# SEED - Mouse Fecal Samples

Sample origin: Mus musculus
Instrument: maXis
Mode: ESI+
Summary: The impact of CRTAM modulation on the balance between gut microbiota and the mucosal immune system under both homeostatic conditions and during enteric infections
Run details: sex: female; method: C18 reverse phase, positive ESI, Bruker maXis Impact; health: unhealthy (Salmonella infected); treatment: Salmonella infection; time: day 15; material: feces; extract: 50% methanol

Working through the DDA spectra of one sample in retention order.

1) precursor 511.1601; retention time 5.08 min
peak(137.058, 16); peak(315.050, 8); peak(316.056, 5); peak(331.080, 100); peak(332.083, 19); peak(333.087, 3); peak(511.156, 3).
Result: Ion C27H27O10+, likely [M+H]+ of C27H26O10; structure open. Likely class: Flavonoids.
Ranked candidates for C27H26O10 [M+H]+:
COc1cc(CC(CO)Oc2c(OC)cc(-c3cc(=O)c4c(O)cc(O)cc4o3)cc2OC)ccc1O 0.16
none of these 0.84
Fragment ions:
137.058: C8H9O2+
315.050: C16H11O7+ (C11H16O3 lost)
331.080: C17H15O7+ (C10H12O3 lost)
511.156: C27H27O10+ precursor

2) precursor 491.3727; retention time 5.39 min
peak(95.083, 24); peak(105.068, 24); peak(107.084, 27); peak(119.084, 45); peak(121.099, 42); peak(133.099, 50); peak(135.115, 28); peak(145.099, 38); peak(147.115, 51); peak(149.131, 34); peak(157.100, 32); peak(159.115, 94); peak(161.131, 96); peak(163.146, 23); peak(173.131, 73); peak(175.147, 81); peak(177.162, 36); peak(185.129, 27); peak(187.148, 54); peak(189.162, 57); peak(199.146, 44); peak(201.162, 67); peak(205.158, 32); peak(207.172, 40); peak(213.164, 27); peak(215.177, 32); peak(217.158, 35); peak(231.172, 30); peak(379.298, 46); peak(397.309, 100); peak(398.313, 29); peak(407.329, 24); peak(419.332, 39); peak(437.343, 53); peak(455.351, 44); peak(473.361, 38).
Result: Ion C30H51O5+, likely [M+H]+ of C30H50O5; structure open. Likely class: Prenol lipids.
Fragment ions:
95.083: C7H11+
105.068: C8H9+
107.084: C8H11+
119.084: C9H11+
121.099: C9H13+
133.099: C10H13+
135.115: C10H15+
145.099: C11H13+
147.115: C11H15+
149.131: C11H17+
157.100: C12H13+
159.115: C12H15+
161.131: C12H17+
163.146: C12H19+
173.131: C13H17+
175.147: C13H19+
177.162: C13H21+
185.129: C14H17+
187.148: C14H19+
189.162: C14H21+
199.146: C15H19+
201.162: C15H21+
205.158: C14H21O+
207.172: C14H23O+
213.164: C16H21+
215.177: C16H23+
217.158: C15H21O+
231.172: C16H23O+
379.298: C27H39O+ (C3H12O4 lost)
397.309: C27H41O2+ (C3H10O3 lost)
407.329: C29H43O+ (CH8O4 lost)
455.351: C30H47O3+ (2 H2O lost)
473.361: C30H49O4+ (H2O lost)

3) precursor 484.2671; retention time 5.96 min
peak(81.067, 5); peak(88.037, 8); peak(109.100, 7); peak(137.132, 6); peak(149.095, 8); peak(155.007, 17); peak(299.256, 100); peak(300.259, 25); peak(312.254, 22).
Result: The ion is C21H43NO9P+. Likely class: Glycerophospholipids.
Fragment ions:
88.037: C3H6NO2+
109.100: C8H13+
137.132: C10H17+
149.095: C10H13O+
155.007: C3H8O5P+
299.256: C18H35O3+ (C3H8NO6P lost)

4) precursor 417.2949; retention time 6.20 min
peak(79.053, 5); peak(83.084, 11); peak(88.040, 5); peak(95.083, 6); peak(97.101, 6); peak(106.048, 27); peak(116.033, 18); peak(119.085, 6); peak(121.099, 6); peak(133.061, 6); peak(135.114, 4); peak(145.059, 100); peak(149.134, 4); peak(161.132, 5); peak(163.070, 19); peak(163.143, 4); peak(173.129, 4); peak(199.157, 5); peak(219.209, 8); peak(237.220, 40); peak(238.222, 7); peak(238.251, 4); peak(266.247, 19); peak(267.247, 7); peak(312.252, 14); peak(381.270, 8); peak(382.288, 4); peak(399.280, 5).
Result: Ion C21H41N2O6+, likely [M+H]+ of C21H40N2O6; structure open. Likely class: Carboxylic acids and derivatives.
Ranked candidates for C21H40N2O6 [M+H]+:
CCCCCCCCCCCCCC(O)CC(=O)NCC(=O)NC(CO)C(=O)O (in silico) 0.13
CC(C)CCCCCCCCCCC(O)CC(=O)NCC(=O)NC(CO)C(=O)O (in silico) 0.07
none of these 0.80
Fragment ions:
79.053: C6H7+
83.084: C6H11+
97.101: C7H13+
106.048: C3H8NO3+
116.033: C4H6NO3+
119.085: C9H11+
121.099: C9H13+
145.059: C5H9N2O3+
161.132: C12H17+
163.070: C5H11N2O4+
163.143: C7H19N2O2+
219.209: C16H27+ (C5H14N2O6 lost)
237.220: C16H29O+ (C5H12N2O5 lost)
238.251: C16H32N+ (C5H9NO6 lost)
266.247: C17H32NO+ (C4H9NO5 lost)
312.252: C18H34NO3+ (C3H7NO3 lost)
381.270: C21H37N2O4+ (2 H2O lost)
399.280: C21H39N2O5+ (H2O lost)

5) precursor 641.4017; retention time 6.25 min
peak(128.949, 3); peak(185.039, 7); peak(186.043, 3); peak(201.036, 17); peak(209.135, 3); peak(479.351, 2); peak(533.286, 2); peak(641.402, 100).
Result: No annotation.

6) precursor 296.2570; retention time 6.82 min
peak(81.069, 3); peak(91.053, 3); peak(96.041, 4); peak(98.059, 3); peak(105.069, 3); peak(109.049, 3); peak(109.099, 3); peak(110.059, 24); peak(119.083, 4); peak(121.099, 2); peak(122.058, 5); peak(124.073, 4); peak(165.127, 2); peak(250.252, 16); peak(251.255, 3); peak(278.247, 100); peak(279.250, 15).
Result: Ion C18H34NO2+, likely [M+H]+ of C18H33NO2; structure open.
Fragment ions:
110.059: C6H8NO+ (C12H26O lost)
119.083: C9H11+ (C9H23NO2 lost)
122.058: C7H8NO+ (C11H26O lost)
250.252: C17H32N+ (CH2O2 lost)
278.247: C18H32NO+ (H2O lost)

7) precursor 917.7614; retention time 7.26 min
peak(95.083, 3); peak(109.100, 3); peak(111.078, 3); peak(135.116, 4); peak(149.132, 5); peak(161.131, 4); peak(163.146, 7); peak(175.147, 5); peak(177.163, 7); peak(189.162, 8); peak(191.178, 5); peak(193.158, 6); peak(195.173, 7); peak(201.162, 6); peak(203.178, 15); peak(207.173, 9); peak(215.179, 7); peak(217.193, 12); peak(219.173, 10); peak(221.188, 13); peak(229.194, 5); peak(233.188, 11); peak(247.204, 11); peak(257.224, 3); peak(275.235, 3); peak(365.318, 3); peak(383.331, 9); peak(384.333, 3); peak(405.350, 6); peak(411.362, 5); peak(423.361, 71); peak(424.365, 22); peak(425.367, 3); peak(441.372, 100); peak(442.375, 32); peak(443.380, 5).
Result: The ion is C60H101O6+. Likely class: Prenol lipids.
Fragment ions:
149.132: C11H17+
161.131: C12H17+
163.146: C12H19+
175.147: C13H19+
177.163: C13H21+
189.162: C14H21+
191.178: C14H23+
193.158: C13H21O+
195.173: C13H23O+
201.162: C15H21+
203.178: C15H23+
207.173: C14H23O+
215.179: C16H23+
217.193: C16H25+
219.173: C15H23O+
221.188: C15H25O+
229.194: C17H25+
233.188: C16H25O+
247.204: C17H27O+
383.331: C27H43O+
411.362: C29H47O+
423.361: C30H47O+
441.372: C30H49O2+

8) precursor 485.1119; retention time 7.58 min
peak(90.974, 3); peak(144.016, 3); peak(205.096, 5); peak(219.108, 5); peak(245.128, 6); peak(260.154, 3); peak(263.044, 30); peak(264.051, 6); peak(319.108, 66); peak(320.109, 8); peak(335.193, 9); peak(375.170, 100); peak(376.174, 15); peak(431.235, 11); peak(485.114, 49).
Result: Not annotated.

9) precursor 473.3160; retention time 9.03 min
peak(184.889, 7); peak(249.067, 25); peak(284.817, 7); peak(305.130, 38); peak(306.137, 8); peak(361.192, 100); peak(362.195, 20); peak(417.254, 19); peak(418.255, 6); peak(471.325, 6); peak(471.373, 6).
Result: Ion C29H46O3P+, likely [M+H]+ of C29H45O3P; structure open. Likely class: Benzene and substituted derivatives.
Ranked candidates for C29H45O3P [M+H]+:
CC(C)(C)c1ccc(OP(C)(=O)Oc2ccc(C(C)(C)C)cc2C(C)(C)C)c(C(C)(C)C)c1 0.25
bis(2,4-ditert-butylphenyl) methyl phosphite, COP(Oc1ccc(C(C)(C)C)cc1C(C)(C)C)Oc1ccc(C(C)(C)C)cc1C(C)(C)C 0.14
Cc1cc(C(C)(C)C)c(OP(O)Oc2ccc(C(C)(C)C)cc2C(C)(C)C)c(C(C)(C)C)c1 0.11
none of these 0.50
Fragment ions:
305.130: C17H22O3P+ (C12H24 lost)
361.192: C21H30O3P+ (C8H16 lost)
417.254: C25H38O3P+ (C4H8 lost)

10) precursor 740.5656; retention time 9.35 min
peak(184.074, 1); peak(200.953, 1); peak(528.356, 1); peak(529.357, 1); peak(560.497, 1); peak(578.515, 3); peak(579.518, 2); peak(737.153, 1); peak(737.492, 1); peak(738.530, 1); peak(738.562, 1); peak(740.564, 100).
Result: Lipid HexCer 34:0;O3 (C40H79NO9, [M+Na]+); chains and positions are not fixed. This ion alone may not settle the call.
Fragment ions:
184.074: C12H10NO+
560.497: C34H67NNaO3+ (C6H12O6 lost)

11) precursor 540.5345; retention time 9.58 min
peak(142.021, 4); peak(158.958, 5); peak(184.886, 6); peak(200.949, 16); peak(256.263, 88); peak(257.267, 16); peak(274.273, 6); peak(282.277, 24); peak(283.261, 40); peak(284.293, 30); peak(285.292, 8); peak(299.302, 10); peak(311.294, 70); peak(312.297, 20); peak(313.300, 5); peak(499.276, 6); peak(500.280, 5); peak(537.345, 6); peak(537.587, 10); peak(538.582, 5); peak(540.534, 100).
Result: The ion is C34H70NO3+.
Fragment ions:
256.263: C16H34NO+
274.273: C16H36NO2+
282.277: C18H36NO+
283.261: C18H35O2+
284.293: C18H38NO+
311.294: C20H39O2+
540.534: C34H70NO3+ precursor
